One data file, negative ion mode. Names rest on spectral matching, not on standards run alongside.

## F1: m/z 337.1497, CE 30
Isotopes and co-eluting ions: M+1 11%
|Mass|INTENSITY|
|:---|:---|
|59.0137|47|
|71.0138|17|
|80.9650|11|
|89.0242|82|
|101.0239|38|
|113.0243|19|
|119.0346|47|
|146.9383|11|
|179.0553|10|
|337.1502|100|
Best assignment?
Fragments: 119.0346 C4H7O4-, 101.0239 C4H5O3-, 89.0242 C3H5O3-, 59.0137 C2H3O2-. Composition C14H25O9-; not identified further. RT 3.4 min.

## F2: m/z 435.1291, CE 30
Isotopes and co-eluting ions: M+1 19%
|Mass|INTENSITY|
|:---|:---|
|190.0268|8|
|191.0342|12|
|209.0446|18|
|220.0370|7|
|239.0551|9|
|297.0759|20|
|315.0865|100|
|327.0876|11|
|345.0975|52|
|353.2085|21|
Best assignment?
Fragment formulas: 345.0975 C18H17O7-, 315.0865 C17H15O6-, 297.0759 C17H13O5-, 209.0446 C10H9O5-. Neutral formula C21H24O10 ([M-H]-); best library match Coatlin A, SMILES O=C(c1ccc(O)c(C2OC(CO)C(O)C(O)C2O)c1O)C(O)Cc1ccc(O)cc1. RT 3.4 min.

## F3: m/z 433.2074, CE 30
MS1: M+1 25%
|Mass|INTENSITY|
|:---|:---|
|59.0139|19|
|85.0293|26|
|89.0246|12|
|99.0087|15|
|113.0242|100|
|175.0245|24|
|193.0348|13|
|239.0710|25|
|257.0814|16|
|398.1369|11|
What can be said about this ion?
Composition C20H33O10-; not identified further. RT 3.4 min.

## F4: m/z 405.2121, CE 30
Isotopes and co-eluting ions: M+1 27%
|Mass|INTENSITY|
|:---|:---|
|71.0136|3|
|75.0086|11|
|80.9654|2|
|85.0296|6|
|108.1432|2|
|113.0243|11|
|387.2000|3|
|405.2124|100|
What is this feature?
Assigned ions: 113.0243 C5H5O3-, 75.0086 C2H3O3-. C19H33O9-; most likely C19H34O9 as [M-H]-. No structure assigned. RT 3.4 min.

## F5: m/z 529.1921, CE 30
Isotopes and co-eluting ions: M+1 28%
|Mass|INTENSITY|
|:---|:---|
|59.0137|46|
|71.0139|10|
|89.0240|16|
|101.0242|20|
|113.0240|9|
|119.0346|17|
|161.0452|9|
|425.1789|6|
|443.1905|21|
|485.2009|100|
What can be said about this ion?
Assigned ions: 485.2009 C23H33O11-, 443.1905 C21H31O10-, 59.0137 C2H3O2-. Composition C24H33O13-; not identified further. RT 3.4 min.

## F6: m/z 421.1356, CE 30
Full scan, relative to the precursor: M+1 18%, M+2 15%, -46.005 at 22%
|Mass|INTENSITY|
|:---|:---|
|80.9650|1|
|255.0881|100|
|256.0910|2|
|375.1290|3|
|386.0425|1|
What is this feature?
Composition C18H21N4O8-; not identified further. Likely class: Pteridines and derivatives. RT 3.4 min.

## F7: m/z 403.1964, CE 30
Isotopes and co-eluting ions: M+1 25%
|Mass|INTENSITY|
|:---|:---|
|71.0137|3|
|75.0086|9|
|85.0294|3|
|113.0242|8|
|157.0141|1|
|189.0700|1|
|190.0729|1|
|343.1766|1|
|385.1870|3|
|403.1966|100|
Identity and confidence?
Main product ions: 113.0242 C5H5O3-, 75.0086 C2H3O3-. Composition C19H31O9-; not identified further. RT 3.4 min.

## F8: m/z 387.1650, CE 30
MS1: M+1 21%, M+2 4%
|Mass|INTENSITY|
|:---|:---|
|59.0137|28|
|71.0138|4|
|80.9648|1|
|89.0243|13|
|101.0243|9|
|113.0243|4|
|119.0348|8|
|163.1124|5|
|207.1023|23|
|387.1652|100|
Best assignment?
Assigned ions: 207.1023 C12H15O3-, 89.0243 C3H5O3-, 59.0137 C2H3O2-. C18H27O9-; most likely C18H28O9 as [M-H]-. No structure assigned. Likely class: Fatty Acyls. RT 3.4 min.
Chance of each structure for C18H28O9 [M-H]-: 12:4+3O fatty acyl hexoside, O=C(O)CC1CCC(=O)C1CC=CCCOC1OC(CO)C(O)C(O)C1O, p=30%; CC=CC(CC1C(=O)CCC1CC(=O)O)OC1OC(CO)C(O)C(O)C1O, p=7%; beta-Glucopyranosyl-11-hydroxyjasmonic acid, CC(C=CCC1C(=O)CCC1CC(=O)O)OC1OC(CO)C(O)C(O)C1O, p=5%; O=C(O)CC1CCC(=O)C1CC=CCCOC1C(CO)OC(O)C(O)C1O, p=4%; CCC=CCC1C(=O)CC(OC2OC(CO)C(O)C(O)C2O)C1CC(=O)O, p=4%; not listed, p=50%

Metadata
Organism: Mus musculus
Mass spectrometer: Thermo Orbitrap Exploris 120
Run details: treatment: sodium fluoride (gavage); strain: C57BL/6J; time: 8 weeks; material: ileal contents; dose: 24 mg/kg; extract: 80% methanol-water
Study: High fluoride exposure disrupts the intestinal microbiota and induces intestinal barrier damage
